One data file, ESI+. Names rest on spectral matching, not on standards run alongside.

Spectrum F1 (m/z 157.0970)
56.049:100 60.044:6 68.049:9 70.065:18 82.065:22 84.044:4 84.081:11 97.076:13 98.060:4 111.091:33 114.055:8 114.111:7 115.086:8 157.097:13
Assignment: C7H13N2O2+; most likely C7H12N2O2 as [M+H]+. No structure assigned. Likely class: Carboxylic acids and derivatives. Retention 1.1 min.

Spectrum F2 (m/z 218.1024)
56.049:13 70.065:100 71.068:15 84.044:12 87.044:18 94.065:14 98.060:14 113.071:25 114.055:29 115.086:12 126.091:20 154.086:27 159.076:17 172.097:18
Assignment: Main product ions: 172.097 C8H14NO3+, 154.086 C8H12NO2+, 126.091 C7H12NO+, 114.055 C5H8NO2+, 87.044 C4H7O2+, 70.065 C4H8N+. C9H16NO5+; most likely C9H15NO5 as [M+H]+. No structure assigned. Likely class: Carboxylic acids and derivatives. Retention 1.1 min.
Chance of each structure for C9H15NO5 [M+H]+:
- 2-morpholin-4-ylpentanedioic acid, O=C(O)CCC(C(=O)O)N1CCOCC1: 0.27
- something else: 0.73

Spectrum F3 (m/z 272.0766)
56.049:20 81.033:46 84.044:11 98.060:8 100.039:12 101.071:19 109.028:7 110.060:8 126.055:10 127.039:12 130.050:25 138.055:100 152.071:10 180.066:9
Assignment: Composition C11H14NO7+; not identified further. Likely class: Carboxylic acids and derivatives. Retention 1.1 min.

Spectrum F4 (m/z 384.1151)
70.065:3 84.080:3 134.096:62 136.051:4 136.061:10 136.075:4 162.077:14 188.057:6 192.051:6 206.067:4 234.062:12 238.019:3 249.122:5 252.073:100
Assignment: Losses: C5H8O4 (an anhydropentose) to 252.073. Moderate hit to S-N6-succinyladenosine, O=C(O)CC(Nc1ncnc2c1ncn2C1OC(CO)C(O)C1O)C(=O)O; C14H17N5O8 as [M+H]+. The formula is firmer than the structure. Compound class: Nucleosides, nucleotides, and analogues > Purine nucleosides. Retention 1.2 min.

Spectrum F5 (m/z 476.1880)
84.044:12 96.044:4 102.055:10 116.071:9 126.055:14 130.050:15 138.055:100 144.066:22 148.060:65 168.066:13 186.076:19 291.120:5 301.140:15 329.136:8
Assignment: Fragments: 186.076 C8H12NO4+, 148.060 C5H10NO4+, 144.066 C6H10NO3+, 138.055 C7H8NO2+, 130.050 C5H8NO3+, 126.055 C6H8NO2+. Level 2: (anNAM)-Ae | C19H29N3O11 | [M+H]+ | CC(=O)NC1C2OCC(O2)C(O)C1OC(C)C(=O)NC(C)C(=O)NC(CCC(=O)O)C(=O)O. Class: Organic acids and derivatives / Carboxylic acids and derivatives. Retention 1.2 min.

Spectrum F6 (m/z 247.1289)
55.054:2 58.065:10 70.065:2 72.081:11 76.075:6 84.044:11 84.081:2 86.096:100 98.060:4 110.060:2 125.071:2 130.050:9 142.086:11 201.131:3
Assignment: Fragment formulas: 142.086 C7H12NO2+, 86.096 C5H12N+, 84.044 C4H6NO+, 72.081 C4H10N+. C10H19N2O5+; most likely C10H18N2O5 as [M+H]+. No structure assigned. Likely class: Carboxylic acids and derivatives. Retention 1.2 min.
Chance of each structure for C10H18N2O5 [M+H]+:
- Ile-Asp, CCC(C)C(N)C(=O)NC(CC(=O)O)C(=O)O: 0.46
- Leu-Asp, CC(C)CC(N)C(=O)NC(CC(=O)O)C(=O)O: 0.06
- something else: 0.48

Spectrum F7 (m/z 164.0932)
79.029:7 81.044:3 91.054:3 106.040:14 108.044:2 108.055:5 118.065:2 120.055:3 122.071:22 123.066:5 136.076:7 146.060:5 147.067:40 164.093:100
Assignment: Fragments: 147.067 C7H7N4+, 122.071 C6H8N3+, 106.040 C5H4N3+. C7H10N5+; most likely C7H9N5 as [M+H]+. No structure assigned. Retention 1.2 min.

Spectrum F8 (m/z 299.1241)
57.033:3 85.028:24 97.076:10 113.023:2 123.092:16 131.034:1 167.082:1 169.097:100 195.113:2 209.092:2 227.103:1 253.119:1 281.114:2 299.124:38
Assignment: Composition C13H19N2O6+; not identified further. Likely class: Carboxylic acids and derivatives. Retention 1.2 min.

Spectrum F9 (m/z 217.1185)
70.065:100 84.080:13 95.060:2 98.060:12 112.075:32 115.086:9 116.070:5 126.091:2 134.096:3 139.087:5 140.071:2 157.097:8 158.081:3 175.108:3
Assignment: C9H17N2O4+; most likely C9H16N2O4 as [M+H]+. No structure assigned. Likely class: Carboxylic acids and derivatives. Retention 1.2 min.
Chance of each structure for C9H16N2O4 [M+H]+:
- 2,5-Bis(acetylamino)pentanoic acid, CC(=O)NCCCC(NC(C)=O)C(=O)O: 0.36
- 5-amino-2-(diacetylamino)pentanoic acid, CC(=O)N(C(C)=O)C(CCCN)C(=O)O: 0.03
- something else: 0.61

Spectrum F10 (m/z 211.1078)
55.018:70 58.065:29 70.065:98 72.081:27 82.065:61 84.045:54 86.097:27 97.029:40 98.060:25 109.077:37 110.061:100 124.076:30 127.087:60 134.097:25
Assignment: Composition C10H15N2O3+; not identified further. Another ion of the same compound would help confirm this. Retention 1.2 min.

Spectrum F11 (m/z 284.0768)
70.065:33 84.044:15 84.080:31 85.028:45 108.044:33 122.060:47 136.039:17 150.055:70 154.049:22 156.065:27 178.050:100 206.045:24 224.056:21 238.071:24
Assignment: C12H14NO7+; most likely C12H13NO7 as [M+H]+. No structure assigned. Retention 1.2 min.

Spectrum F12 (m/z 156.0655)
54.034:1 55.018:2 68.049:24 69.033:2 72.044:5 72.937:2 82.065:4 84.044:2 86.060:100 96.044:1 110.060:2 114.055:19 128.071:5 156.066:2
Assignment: Composition C7H10NO3+; not identified further. Retention 1.2 min.

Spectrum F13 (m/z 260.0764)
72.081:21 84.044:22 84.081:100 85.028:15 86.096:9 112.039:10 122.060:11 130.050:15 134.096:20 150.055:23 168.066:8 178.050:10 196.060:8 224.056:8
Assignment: Fragments: 150.055 C8H8NO2+, 130.050 C5H8NO3+, 85.028 C4H5O2+, 84.081 C5H10N+, 84.044 C4H6NO+, 72.081 C4H10N+. Ion formula probably C10H14NO7+. Likely class: Carboxylic acids and derivatives. Retention 1.3 min.
Chance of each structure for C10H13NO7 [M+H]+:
- O=C(O)CCC(C(=O)O)n1c(O)cc(CO)c1O (in silico): 0.06
- 2-(4-carboxy-2-oxopyrrolidin-1-yl)pentanedioic acid, O=C(O)CCC(C(=O)O)N1CC(C(=O)O)CC1=O: 0.04
- O=C(O)CCC(C(=O)O)N1C(=O)CCC1C(=O)O (in silico): 0.03
- something else: 0.87

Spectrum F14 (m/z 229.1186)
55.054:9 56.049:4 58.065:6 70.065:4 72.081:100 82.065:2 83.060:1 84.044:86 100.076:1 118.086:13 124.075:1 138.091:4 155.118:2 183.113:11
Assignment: Fragments: 118.086 C5H12NO2+, 84.044 C4H6NO+, 72.081 C4H10N+. Composition C10H17N2O4+; not identified further. Likely class: Carboxylic acids and derivatives. Retention 1.3 min.
Chance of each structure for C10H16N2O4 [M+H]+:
- Pyroglutamylvaline, CC(C)C(NC(=O)C1CCC(=O)N1)C(=O)O: 0.29
- 3-(3,6-dioxo-5-propan-2-ylpiperazin-2-yl)propanoic acid, CC(C)C1NC(=O)C(CCC(=O)O)NC1=O: 0.07
- something else: 0.64

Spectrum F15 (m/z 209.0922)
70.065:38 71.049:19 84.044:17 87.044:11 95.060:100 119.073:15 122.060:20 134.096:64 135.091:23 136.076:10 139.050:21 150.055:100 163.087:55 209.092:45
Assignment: C10H13N2O3+; most likely C10H12N2O3 as [M+H]+. No structure assigned. Retention 1.3 min.
Chance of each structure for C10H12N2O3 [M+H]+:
- 5-(butanoylamino)pyridine-2-carboxylic acid, CCCC(=O)Nc1ccc(C(=O)O)nc1: 0.08
- 3-(butanoylamino)pyridine-2-carboxylic acid, CCCC(=O)Nc1cccnc1C(=O)O: 0.03
- something else: 0.89

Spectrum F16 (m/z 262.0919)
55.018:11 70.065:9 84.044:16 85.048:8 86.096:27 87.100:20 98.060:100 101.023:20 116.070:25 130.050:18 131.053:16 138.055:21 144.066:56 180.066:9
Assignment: Assigned ions: 144.066 C6H10NO3+, 116.070 C5H10NO2+, 98.060 C5H8NO+, 86.096 C5H12N+. Composition C10H16NO7+; not identified further. Likely class: Carboxylic acids and derivatives. Retention 1.3 min.

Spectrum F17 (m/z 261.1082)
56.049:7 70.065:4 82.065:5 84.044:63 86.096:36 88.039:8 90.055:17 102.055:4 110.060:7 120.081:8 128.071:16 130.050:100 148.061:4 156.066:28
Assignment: C10H17N2O6+; most likely C10H16N2O6 as [M+H]+. No structure assigned. Likely class: Carboxylic acids and derivatives. Retention 1.3 min.
Chance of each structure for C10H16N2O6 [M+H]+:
- CC(=O)NC(CCC(=O)NC(C)C(=O)O)C(=O)O (in silico): 0.18
- something else: 0.82

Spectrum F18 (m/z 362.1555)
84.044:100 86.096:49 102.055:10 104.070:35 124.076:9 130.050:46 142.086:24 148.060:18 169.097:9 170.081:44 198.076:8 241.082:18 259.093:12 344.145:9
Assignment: C14H24N3O8+; most likely C14H23N3O8 as [M+H]+. No structure assigned. Retention 1.4 min.

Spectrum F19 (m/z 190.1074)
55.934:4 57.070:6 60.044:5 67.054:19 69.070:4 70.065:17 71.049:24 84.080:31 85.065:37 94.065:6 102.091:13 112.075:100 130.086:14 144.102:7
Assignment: Assigned ions: 112.075 C6H10NO+, 85.065 C5H9O+, 84.080 C5H10N+, 71.049 C4H7O+, 70.065 C4H8N+, 67.054 C5H7+. Composition C8H16NO4+; not identified further. Retention 1.4 min.

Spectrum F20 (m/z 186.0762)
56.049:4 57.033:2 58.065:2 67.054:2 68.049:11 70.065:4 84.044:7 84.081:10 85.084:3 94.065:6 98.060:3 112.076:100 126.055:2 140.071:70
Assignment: Composition C8H12NO4+; not identified further. Retention 1.4 min.

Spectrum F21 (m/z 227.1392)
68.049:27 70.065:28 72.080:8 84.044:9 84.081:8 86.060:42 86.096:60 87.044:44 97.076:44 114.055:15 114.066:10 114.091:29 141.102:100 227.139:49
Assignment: C11H19N2O3+; most likely C11H18N2O3 as [M+H]+. No structure assigned. Likely class: Carboxylic acids and derivatives. Retention 1.4 min.
Chance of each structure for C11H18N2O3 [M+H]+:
- cyclo(L-Leu-L-4-Hyp), CC(C)CC1NC(=O)C2CC(O)CN2C1=O: 0.07
- CC(C)CC1NC(=O)C2C(O)CCN2C1=O: 0.04
- something else: 0.89

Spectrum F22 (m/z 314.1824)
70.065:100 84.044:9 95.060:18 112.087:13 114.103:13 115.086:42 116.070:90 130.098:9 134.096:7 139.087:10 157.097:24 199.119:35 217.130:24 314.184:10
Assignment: C13H24N5O4+; most likely C13H23N5O4 as [M+H]+. No structure assigned. Likely class: Polypeptides. Retention 1.4 min.
Chance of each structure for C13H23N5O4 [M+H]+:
- CC(=O)NC(CCCNC(=N)N)C(=O)N1CCCC1C(=O)O (in silico): 0.21
- something else: 0.79

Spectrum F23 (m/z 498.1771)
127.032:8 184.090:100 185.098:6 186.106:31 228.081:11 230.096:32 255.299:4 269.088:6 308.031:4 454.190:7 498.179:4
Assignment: Unassigned. Retention 1.5 min.

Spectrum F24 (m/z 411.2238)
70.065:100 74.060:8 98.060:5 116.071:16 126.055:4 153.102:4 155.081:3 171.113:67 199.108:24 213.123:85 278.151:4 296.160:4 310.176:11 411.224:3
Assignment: C19H31N4O6+; most likely C19H30N4O6 as [M+H]+. No structure assigned. Likely class: Polypeptides. Retention 1.6 min.
Chance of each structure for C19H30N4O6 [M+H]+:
- CC(O)C(N)C(=O)N1CCCC1C(=O)N1CCCC1C(=O)N1CCCC1C(=O)O (in silico): 0.22
- something else: 0.78

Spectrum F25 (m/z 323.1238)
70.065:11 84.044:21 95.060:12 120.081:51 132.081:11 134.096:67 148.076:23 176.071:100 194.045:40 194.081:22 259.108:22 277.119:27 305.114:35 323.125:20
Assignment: Composition C15H19N2O6+; not identified further. Likely class: Carboxylic acids and derivatives. Retention 1.6 min.

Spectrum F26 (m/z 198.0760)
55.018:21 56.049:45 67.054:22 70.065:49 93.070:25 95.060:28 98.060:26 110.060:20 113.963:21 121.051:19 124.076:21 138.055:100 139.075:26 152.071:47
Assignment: Main product ions: 152.071 C8H10NO2+, 138.055 C7H8NO2+, 70.065 C4H8N+, 56.049 C3H6N+. Composition C9H12NO4+; not identified further. Retention 1.6 min.

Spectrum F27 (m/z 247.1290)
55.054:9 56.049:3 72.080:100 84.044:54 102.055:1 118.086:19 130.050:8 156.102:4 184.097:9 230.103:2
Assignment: Composition C10H19N2O5+; not identified further. Likely class: Carboxylic acids and derivatives. Retention 1.7 min.

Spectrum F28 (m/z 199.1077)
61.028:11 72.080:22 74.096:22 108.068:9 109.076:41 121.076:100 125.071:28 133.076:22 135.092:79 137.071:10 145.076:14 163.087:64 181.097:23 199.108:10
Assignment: Assigned ions: 135.092 C8H11N2+, 121.076 C7H9N2+. Composition C9H15N2O3+; not identified further. Likely class: Diazines. Retention 1.7 min.

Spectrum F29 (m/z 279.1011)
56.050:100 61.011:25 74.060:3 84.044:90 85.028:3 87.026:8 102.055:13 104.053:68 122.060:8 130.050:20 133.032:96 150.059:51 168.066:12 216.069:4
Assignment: Main product ions: 133.032 C5H9O2S+, 104.053 C4H10NS+, 84.044 C4H6NO+, 56.050 C3H6N+. Level 2: gamma-Glutamylmethionine | C10H18N2O5S | [M+H]+ | CSCCC(NC(=O)CCC(N)C(=O)O)C(=O)O. Compound class: Carboxylic acids and derivatives. Retention 1.7 min.

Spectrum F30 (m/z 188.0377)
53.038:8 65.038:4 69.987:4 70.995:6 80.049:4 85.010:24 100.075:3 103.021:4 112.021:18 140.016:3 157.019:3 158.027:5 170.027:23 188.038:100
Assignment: C7H10NO3S+; most likely C7H9NO3S as [M+H]+. No structure assigned. Likely class: Azoles. Retention 1.8 min.
Chance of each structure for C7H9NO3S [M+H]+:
- 5-(2-hydroxyethyl)-4-methyl-1,3-thiazole-2-carboxylic acid, Cc1nc(C(=O)O)sc1CCO: 0.20
- something else: 0.80

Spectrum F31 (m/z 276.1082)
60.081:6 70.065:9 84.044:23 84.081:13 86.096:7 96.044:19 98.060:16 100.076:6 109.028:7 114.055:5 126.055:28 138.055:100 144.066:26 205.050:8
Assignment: Composition C11H18NO7+; not identified further. Likely class: Organooxygen compounds. Retention 1.8 min.

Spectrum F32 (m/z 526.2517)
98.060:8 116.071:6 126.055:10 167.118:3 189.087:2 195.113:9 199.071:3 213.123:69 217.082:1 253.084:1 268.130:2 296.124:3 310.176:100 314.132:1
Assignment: Main product ions: 310.176 C15H24N3O4+, 213.123 C10H17N2O3+, 195.113 C10H15N2O2+, 126.055 C6H8NO2+. C23H36N5O9+; most likely C23H35N5O9 as [M+H]+. No structure assigned. Likely class: Polypeptides. Retention 1.8 min.
Chance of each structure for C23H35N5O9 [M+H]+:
- CC(O)C(NC(=O)C(N)CC(=O)O)C(=O)N1CCCC1C(=O)N1CCCC1C(=O)N1CCCC1C(=O)O (in silico): 0.07
- NC(CCC(=O)O)C(=O)NC(CO)C(=O)N1CCCC1C(=O)N1CCCC1C(=O)N1CCCC1C(=O)O: 0.03
- NC(CO)C(=O)NC(CCC(=O)O)C(=O)N1CCCC1C(=O)N1CCCC1C(=O)N1CCCC1C(=O)O (in silico): 0.03
- something else: 0.87

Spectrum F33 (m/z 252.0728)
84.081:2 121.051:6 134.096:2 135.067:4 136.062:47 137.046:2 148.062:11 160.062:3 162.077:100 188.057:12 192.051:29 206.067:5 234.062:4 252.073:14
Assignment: Main product ions: 192.051 C7H6N5O2+, 188.057 C8H6N5O+, 162.077 C7H8N5+, 136.062 C5H6N5+. Composition C9H10N5O4+; not identified further. Likely class: Carboxylic acids and derivatives. Retention 1.8 min.

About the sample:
Organism: Amycolatopsis japonicum
Instrument: Orbitrap ID-X
Preparation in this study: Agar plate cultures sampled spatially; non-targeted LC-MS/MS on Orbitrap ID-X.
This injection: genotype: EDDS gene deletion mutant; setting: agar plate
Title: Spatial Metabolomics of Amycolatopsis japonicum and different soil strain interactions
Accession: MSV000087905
